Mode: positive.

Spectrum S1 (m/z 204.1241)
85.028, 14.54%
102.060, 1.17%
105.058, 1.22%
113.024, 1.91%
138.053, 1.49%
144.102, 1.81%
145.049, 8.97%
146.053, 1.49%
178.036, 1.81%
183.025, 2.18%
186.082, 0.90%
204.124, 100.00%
The ion is C9H18NO4+. (p = 1.00). RT 22 s.
Peaks:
- m/z 85.028 C4H5O2+
- m/z 144.102 C7H14NO2+ (C2H4O2 lost)
- m/z 145.049 C6H9O4+ (C3H9N lost)
- m/z 204.124 precursor

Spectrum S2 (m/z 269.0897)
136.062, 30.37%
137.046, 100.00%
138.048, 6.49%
C10H12N4O5, seen as [M+H]+; assigned to Inosine, O=c1nc[nH]c2c1ncn2C1OC(CO)C(O)C1O. Class: Purine nucleosides. (p = 0.90). RT 23 s.
Structure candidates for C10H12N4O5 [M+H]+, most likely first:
- Inosine, O=c1nc[nH]c2c1ncn2C1OC(CO)C(O)C1O 90%
- none of these 10%
Peaks:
- m/z 136.062 C4H10NO4+
- m/z 137.046 C5H5N4O+ (*n1cnc2c(=O)nc[nH]c21)

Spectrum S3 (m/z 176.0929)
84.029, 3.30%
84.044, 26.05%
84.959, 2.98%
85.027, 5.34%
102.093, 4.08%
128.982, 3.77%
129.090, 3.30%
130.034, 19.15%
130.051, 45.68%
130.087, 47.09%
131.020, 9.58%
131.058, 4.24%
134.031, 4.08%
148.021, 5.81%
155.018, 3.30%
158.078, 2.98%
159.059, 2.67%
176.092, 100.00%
C7H14NO4+; most likely C7H13NO4 as [M+H]+. No structure assigned. Class: Carboxylic acids and derivatives. (p = 0.96). RT 25 s.
Structure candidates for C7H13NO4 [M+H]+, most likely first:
- Poly(gamma-ethyl L-glutamate), CCOC(=O)CCC(N)C(=O)O 29%
- none of these 71%
Peaks:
- m/z 84.044 C4H6NO+ (C3H8O3 lost)
- m/z 102.093 C5H12NO+ (C2H2O3 lost)
- m/z 130.051 C5H8NO3+ (C2H6O lost)
- m/z 130.087 C6H12NO2+ (CH2O2 lost)
- m/z 176.092 precursor

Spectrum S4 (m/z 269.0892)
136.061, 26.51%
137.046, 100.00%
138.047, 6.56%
C10H12N4O5, seen as [M+H]+; assigned to Inosine, O=c1nc[nH]c2c1ncn2C1OC(CO)C(O)C1O. Class: Purine nucleosides. (p = 0.90). RT 25 s.
Structure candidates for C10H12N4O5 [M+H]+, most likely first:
- Inosine, O=c1nc[nH]c2c1ncn2C1OC(CO)C(O)C1O 90%
- none of these 10%
Peaks:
- m/z 136.061 C4H10NO4+
- m/z 137.046 C5H5N4O+ (*n1cnc2c(=O)nc[nH]c21)

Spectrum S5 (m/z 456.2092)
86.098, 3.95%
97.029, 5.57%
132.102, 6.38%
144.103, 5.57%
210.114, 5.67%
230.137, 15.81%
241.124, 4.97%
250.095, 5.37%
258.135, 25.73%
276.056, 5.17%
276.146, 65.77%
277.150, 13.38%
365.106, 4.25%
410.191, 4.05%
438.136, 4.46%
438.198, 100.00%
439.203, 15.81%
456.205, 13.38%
C18H34NO12+; most likely C18H33NO12 as [M+H]+. No structure assigned. (p = 0.93). RT 25 s.
Structure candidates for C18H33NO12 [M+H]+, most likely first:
- CC(C)CC(NCC1(O)OCC(O)C(OC2OC(CO)C(O)C(O)C2O)C1O)C(=O)O 30%
- CC(C)CC(NCC1(O)OC(CO)C(OC2OC(CO)C(O)C(O)C2O)C1O)C(=O)O 20%
- none of these 50%
Peaks:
- m/z 97.029 C5H5O2+
- m/z 132.102 C6H14NO2+
- m/z 144.103 C7H14NO2+
- m/z 210.114 C11H16NO3+
- m/z 241.124 C16H17O2+
- m/z 250.095 C9H16NO7+
- m/z 258.135 C12H20NO5+
- m/z 276.056 C6H14NO11+
- m/z 276.146 C12H22NO6+
- m/z 438.198 C18H32NO11+ (H2O lost)
- m/z 456.205 precursor

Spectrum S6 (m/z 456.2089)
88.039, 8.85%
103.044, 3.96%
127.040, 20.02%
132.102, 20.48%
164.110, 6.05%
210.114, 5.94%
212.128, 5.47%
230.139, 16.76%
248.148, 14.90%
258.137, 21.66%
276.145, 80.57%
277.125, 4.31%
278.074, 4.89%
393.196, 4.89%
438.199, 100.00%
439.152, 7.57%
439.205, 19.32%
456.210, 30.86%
C18H34NO12+; most likely C18H33NO12 as [M+H]+. No structure assigned. (p = 0.92). RT 26 s.
Structure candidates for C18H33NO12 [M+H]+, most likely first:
- CC(C)CC(NCC1(O)OCC(O)C(OC2OC(CO)C(O)C(O)C2O)C1O)C(=O)O 30%
- CC(C)CC(NCC1(O)OC(CO)C(OC2OC(CO)C(O)C(O)C2O)C1O)C(=O)O 20%
- none of these 50%
Peaks:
- m/z 88.039 C3H6NO2+
- m/z 127.040 C6H7O3+
- m/z 132.102 C6H14NO2+
- m/z 210.114 C11H16NO3+
- m/z 212.128 C11H18NO3+
- m/z 230.139 C11H20NO4+
- m/z 248.148 C11H22NO5+
- m/z 276.145 C12H22NO6+
- m/z 278.074 C6H16NO11+
- m/z 438.199 C18H32NO11+ (H2O lost)
- m/z 456.210 precursor

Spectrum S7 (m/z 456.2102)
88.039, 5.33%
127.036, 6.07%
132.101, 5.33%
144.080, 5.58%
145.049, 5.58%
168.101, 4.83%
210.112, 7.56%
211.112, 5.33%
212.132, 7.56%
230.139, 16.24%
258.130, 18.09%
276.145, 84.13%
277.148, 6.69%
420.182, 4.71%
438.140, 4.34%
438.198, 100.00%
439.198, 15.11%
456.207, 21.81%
C18H34NO12+; most likely C18H33NO12 as [M+H]+. No structure assigned. (p = 0.93). RT 27 s.
Structure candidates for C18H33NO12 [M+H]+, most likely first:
- CC(C)CC(NCC1(O)OCC(O)C(OC2OC(CO)C(O)C(O)C2O)C1O)C(=O)O 30%
- CC(C)CC(NCC1(O)OC(CO)C(OC2OC(CO)C(O)C(O)C2O)C1O)C(=O)O 20%
- none of these 50%
Peaks:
- m/z 88.039 C3H6NO2+
- m/z 132.101 C6H14NO2+
- m/z 144.080 C10H10N+
- m/z 145.049 C6H9O4+
- m/z 168.101 C9H14NO2+
- m/z 210.112 C11H16NO3+
- m/z 211.112 C15H15O+
- m/z 230.139 C11H20NO4+
- m/z 276.145 C12H22NO6+
- m/z 438.198 C18H32NO11+ (H2O lost)
- m/z 456.207 precursor

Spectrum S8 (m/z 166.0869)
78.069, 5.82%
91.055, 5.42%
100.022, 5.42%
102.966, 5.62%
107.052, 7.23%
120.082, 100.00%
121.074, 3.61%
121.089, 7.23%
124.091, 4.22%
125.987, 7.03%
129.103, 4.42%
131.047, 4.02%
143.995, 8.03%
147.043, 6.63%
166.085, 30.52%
C9H12NO2+; most likely C9H11NO2 as [M+H]+. No structure assigned. (p = 0.94). RT 27 s.
Structure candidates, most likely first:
- Cinnamic acid, O=C(O)C=Cc1ccccc1 as [M+NH4]+ 11%
- Phenylalanine, NC(Cc1ccccc1)C(=O)O as [M+H]+ 3%
- none of these 86%
Peaks:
- m/z 91.055 C7H7+ (C2H5NO2 lost)
- m/z 120.082 C8H10N+ (CH2O2 lost)
- m/z 166.085 precursor

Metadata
Source: Mus musculus
Acquired on: Bruker impact HD (Q-TOF)
Preparation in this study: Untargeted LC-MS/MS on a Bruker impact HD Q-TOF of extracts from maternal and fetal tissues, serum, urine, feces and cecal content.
Time: embryonic day 17.5
Material: fetal liver
Data set: Maternal and fetal metabolites during MIA (mouse) Streptomycin/control E17.5
